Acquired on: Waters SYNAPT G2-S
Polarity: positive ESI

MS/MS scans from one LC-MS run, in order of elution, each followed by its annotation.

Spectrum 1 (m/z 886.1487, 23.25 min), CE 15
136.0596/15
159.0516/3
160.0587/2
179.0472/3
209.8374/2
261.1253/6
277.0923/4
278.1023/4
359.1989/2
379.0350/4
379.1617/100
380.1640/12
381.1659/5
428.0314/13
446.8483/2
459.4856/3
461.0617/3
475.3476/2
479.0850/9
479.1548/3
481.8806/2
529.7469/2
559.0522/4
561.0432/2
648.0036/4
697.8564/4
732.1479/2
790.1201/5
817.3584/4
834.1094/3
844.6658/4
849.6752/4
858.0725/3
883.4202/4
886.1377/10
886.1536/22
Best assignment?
Level 4: C25H42N7O20P3S | [M+H]+.

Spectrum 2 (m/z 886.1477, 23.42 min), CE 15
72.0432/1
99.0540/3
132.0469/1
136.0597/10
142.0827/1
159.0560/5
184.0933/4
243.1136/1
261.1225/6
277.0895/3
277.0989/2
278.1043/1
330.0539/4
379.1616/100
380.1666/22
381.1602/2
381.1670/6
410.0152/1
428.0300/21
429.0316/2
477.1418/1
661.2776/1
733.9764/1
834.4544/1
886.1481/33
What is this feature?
C25H43N7O20P3S+ fits the precursor and fragments; [M+H]+ of C25H42N7O20P3S. Structure not assigned.

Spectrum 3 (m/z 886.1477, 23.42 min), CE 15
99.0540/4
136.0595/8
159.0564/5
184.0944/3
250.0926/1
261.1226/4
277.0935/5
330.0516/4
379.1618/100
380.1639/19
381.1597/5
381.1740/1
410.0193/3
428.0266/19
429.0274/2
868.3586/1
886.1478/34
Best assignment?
Ion C25H43N7O20P3S+; neutral C25H42N7O20P3S, RDBE 10; structure open.

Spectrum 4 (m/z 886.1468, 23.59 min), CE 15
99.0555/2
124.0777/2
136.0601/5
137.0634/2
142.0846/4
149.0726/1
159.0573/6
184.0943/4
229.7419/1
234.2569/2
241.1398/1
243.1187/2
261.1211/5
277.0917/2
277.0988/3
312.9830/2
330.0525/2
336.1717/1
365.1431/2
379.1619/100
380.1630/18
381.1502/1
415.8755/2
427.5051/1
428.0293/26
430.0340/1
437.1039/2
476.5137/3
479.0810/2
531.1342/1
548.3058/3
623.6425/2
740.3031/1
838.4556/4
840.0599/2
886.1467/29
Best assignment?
Level 4: C25H42N7O20P3S | [M+H]+.
